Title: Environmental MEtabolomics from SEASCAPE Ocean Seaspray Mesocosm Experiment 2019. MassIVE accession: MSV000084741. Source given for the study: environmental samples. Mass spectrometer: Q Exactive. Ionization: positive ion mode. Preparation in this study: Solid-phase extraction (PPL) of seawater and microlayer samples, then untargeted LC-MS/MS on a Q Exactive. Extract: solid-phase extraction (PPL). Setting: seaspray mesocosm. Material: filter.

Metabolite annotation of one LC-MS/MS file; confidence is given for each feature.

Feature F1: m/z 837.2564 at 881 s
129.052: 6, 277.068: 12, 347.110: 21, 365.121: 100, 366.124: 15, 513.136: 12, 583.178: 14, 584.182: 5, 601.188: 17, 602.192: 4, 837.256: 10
Likely formula C40H46O18 ([M+Na]+, ion C40H46NaO18+).
Peak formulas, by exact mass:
  129.052 C4H10NaO3+
  277.068 C12H14NaO6+
  347.110 C16H20NaO7+
  365.121 C16H22NaO8+
  513.136 C24H26NaO11+
  583.178 C28H32NaO12+
  601.188 C28H34NaO13+
  837.256 precursor
Possible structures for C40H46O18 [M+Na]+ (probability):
  0.14 O=C(OCCOCCO)c1ccccc1C(=O)OCCOCCOC(=O)c1ccccc1C(=O)OCCOCCOC(=O)c1ccccc1C(=O)OCCOCCO (in silico)
  0.04 COCC(O)COC(=O)c1ccccc1C(=O)OCCOCCOC(=O)c1ccccc1C(=O)OCCOCCOC(=O)c1ccccc1C(=O)OCC(O)COC (in silico)
  0.82 none of these

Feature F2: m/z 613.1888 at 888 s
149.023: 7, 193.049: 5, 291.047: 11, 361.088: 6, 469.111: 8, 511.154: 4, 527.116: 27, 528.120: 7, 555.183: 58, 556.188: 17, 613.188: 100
Likely formula C29H34O13 ([M+Na]+, ion C29H34NaO13+).
Peak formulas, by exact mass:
  149.023 C8H5O3+
  193.049 C10H9O4+
  291.047 C12H12NaO7+
  361.088 C16H18NaO8+
  469.111 C22H22NaO10+
  527.116 C24H24NaO12+
  555.183 C27H32NaO11+
  613.188 precursor

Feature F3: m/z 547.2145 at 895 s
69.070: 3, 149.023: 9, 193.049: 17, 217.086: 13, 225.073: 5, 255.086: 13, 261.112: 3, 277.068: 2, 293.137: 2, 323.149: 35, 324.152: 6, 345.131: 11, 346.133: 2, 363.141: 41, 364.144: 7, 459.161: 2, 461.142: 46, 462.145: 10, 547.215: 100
Likely formula C26H36O11 ([M+Na]+, ion C26H36NaO11+).
Peak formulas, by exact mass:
  69.070 C5H9+
  149.023 C8H5O3+
  193.049 C10H9O4+
  217.086 C13H13O3+
  225.073 C9H14NaO5+
  255.086 C12H15O6+
  261.112 C15H17O4+
  277.068 C12H14NaO6+
  323.149 C17H23O6+
  345.131 C17H22NaO6+
  363.141 C17H24NaO7+
  459.161 C22H28NaO9+
  461.142 C21H26NaO10+
  547.215 precursor

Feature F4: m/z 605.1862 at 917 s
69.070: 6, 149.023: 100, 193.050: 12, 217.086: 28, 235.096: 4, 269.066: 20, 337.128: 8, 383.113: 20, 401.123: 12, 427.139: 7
Tentative composition C29H33O14+.
Peak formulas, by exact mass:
  69.070 C5H9+
  149.023 C8H5O3+
  193.050 C10H9O4+
  217.086 C13H13O3+
  235.096 C13H15O4+
  269.066 C12H13O7+
  337.128 C17H21O7+
  383.113 C21H19O7+
  401.123 C21H21O8+
  427.139 C23H23O8+

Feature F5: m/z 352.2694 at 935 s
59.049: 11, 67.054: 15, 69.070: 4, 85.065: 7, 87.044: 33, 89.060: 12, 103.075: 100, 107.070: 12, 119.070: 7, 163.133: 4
Likely formula C17H34O6 ([M+NH4]+, ion C17H38NO6+).
Peak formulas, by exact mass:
  59.049 C3H7O+
  67.054 C5H7+
  69.070 C5H9+
  85.065 C5H9O+
  87.044 C4H7O2+
  89.060 C4H9O2+
  103.075 C5H11O2+
  107.070 C4H11O3+
  119.070 C5H11O3+
  163.133 C8H19O3+

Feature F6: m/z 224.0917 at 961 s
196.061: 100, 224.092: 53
Ion formula C11H14NO4+; adduct and structure open.
Peak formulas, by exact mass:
  196.061 C9H10NO4+
  224.092 precursor

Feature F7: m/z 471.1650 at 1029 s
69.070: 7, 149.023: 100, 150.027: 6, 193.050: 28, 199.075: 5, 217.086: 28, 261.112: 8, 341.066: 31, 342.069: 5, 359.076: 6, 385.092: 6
Unknown.

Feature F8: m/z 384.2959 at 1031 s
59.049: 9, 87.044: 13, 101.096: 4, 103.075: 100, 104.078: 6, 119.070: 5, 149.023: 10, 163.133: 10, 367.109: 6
Likely formula C18H38O7 ([M+NH4]+, ion C18H42NO7+).
Peak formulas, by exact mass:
  59.049 C3H7O+
  87.044 C4H7O2+
  101.096 C6H13O+
  103.075 C5H11O2+
  119.070 C5H11O3+
  163.133 C8H19O3+
Possible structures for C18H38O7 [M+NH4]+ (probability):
  0.21 CCCCOCCOCCOCOCOCCOCCOCCCC (in silico)
  0.79 none of these

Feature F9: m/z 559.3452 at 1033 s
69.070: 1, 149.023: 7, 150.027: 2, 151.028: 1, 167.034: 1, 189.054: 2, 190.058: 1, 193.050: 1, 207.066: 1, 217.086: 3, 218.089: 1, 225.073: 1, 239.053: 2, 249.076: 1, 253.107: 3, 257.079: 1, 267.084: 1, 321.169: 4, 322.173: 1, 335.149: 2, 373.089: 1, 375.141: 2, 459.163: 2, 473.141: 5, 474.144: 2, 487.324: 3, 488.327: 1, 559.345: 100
No confident match or formula.

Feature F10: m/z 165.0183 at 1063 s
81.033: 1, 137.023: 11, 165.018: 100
Ion formula C8H5O4+; adduct and structure open.
Peak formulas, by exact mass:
  81.033 C5H5O+
  137.023 C7H5O3+
  165.018 precursor
Possible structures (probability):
  0.06 O=C1Oc2cccc(O)c2C1=O as [M+H]+ (in silico)
  0.06 6-hydroxy-1-benzofuran-2,3-dione, O=C1Oc2cc(O)ccc2C1=O as [M+H]+
  0.06 2,5-dihydroxybicyclo[4.2.0]octa-1,3,5-triene-7,8-dione, O=c1c(=O)c2c(O)ccc(O)c12 as [M+H]+
  0.05 2-formyl-4,6-dihydroxybenzoic acid, O=Cc1cc(O)cc(O)c1C(=O)O as [M+H-H2O]+
  0.77 none of these

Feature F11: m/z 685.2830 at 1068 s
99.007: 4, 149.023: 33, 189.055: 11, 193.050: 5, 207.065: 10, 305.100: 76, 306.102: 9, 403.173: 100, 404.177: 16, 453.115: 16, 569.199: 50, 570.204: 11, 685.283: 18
Likely formula C34H46O13 ([M+Na]+, ion C34H46NaO13+).
Peak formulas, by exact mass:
  99.007 C4H3O3+
  149.023 C8H5O3+
  189.055 C11H9O3+
  193.050 C10H9O4+
  207.065 C11H11O4+
  305.100 C14H18NaO6+
  403.173 C20H28NaO7+
  453.115 C22H22NaO9+
  569.199 C28H34NaO11+
  685.283 precursor

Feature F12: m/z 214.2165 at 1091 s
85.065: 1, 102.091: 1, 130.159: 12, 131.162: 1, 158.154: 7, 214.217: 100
Likely formula C13H27NO ([M+H]+, ion C13H28NO+).
Peak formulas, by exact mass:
  85.065 C5H9O+
  102.091 C5H12NO+
  130.159 C8H20N+
  158.154 C9H20NO+
  214.217 precursor

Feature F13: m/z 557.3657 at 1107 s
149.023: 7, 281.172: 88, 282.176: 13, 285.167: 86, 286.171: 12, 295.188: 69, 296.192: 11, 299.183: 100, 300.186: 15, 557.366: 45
Likely formula C28H54O9 ([M+Na]+, ion C28H54NaO9+).
Peak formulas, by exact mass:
  149.023 C8H5O3+
  281.172 C14H26NaO4+
  285.167 C13H26NaO5+
  295.188 C15H28NaO4+
  299.183 C14H28NaO5+
  557.366 precursor

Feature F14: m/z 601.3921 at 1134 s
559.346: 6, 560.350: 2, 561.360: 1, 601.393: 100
Likely formula C30H58O10 ([M+Na]+, ion C30H58NaO10+). Another ion of the same compound would help confirm this.
Peak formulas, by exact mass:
  559.346 C27H52NaO10+
  561.360 C27H54NaO10+
  601.393 precursor

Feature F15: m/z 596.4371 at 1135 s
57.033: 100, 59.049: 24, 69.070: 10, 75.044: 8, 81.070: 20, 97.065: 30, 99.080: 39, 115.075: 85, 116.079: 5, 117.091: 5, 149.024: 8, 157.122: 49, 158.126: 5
Likely formula C30H58O10 ([M+NH4]+, ion C30H62NO10+).
Peak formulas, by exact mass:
  57.033 C3H5O+
  59.049 C3H7O+
  69.070 C5H9+
  75.044 C3H7O2+
  81.070 C6H9+
  97.065 C6H9O+
  99.080 C6H11O+
  115.075 C6H11O2+
  117.091 C6H13O2+
  149.024 C8H5O3+
  157.122 C9H17O2+
Possible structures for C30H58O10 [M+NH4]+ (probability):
  0.18 C=CCOCC(C)OCC(C)OCC(C)OCC(C)OCC(C)OCC(C)OCC(C)OCC(C)OCC1CO1 (in silico)
  0.82 none of these

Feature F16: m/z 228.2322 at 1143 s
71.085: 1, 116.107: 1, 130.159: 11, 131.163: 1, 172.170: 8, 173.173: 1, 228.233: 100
Likely formula C14H29NO ([M+H]+, ion C14H30NO+). Class: Fatty Acyls.
Peak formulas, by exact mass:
  71.085 C5H11+
  116.107 C6H14NO+
  130.159 C8H20N+
  172.170 C10H22NO+
  228.233 precursor

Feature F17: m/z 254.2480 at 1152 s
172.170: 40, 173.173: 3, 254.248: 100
Ion formula C16H32NO+; adduct and structure open.
Peak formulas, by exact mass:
  172.170 C10H22NO+
  254.248 precursor

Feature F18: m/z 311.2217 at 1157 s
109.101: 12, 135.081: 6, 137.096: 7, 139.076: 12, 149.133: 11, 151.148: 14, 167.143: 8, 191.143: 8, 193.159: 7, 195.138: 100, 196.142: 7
Likely formula C18H30O4 ([M+H]+, ion C18H31O4+).
Peak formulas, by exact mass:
  109.101 C8H13+
  135.081 C9H11O+
  137.096 C9H13O+
  139.076 C8H11O2+
  149.133 C11H17+
  151.148 C11H19+
  167.143 C11H19O+
  191.143 C13H19O+
  193.159 C13H21O+
  195.138 C12H19O2+

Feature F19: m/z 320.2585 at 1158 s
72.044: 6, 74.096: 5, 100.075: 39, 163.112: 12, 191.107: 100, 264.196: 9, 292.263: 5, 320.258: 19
Ion formula C20H34NO2+; adduct and structure open.
Peak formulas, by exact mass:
  72.044 C3H6NO+
  74.096 C4H12N+
  100.075 C5H10NO+
  163.112 C11H15O+
  191.107 C12H15O2+
  264.196 C16H26NO2+
  292.263 C19H34NO+
  320.258 precursor

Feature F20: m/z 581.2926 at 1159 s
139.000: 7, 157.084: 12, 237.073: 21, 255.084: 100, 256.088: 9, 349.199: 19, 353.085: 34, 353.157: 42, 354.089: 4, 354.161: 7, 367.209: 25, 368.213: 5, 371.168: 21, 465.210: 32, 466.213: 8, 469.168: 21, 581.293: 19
Likely formula C28H46O11 ([M+Na]+, ion C28H46NaO11+).
Peak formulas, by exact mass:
  139.000 C4H4NaO4+
  157.084 C6H14NaO3+
  237.073 C10H14NaO5+
  255.084 C10H16NaO6+
  349.199 C18H30NaO5+
  353.085 C14H18NaO9+
  353.157 C16H26NaO7+
  367.209 C18H32NaO6+
  371.168 C16H28NaO8+
  465.210 C22H34NaO9+
  469.168 C20H30NaO11+
  581.293 precursor

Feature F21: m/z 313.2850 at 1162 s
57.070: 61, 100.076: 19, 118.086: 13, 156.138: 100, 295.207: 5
Likely formula C18H36N2O2 ([M+H]+, ion C18H37N2O2+). Class: Carboxylic acids and derivatives.
Peak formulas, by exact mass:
  57.070 C4H9+
  100.076 C5H10NO+
  118.086 C5H12NO2+
  156.138 C9H18NO+
Possible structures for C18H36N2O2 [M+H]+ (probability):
  0.10 N,N,N',N'-tetrabutyloxamide, CCCCN(CCCC)C(=O)C(=O)N(CCCC)CCCC
  0.07 N,N,N',N'-tetrakis(2-methylpropyl)oxamide, CC(C)CN(CC(C)C)C(=O)C(=O)N(CC(C)C)CC(C)C
  0.83 none of these

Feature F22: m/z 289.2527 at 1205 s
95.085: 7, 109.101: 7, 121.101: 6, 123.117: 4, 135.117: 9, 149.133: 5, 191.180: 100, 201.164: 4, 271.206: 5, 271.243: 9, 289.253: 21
Ion formula C20H33O+; adduct and structure open.
Peak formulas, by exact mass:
  95.085 C7H11+
  109.101 C8H13+
  121.101 C9H13+
  123.117 C9H15+
  135.117 C10H15+
  149.133 C11H17+
  191.180 C14H23+
  201.164 C15H21+
  271.243 C20H31+
  289.253 precursor
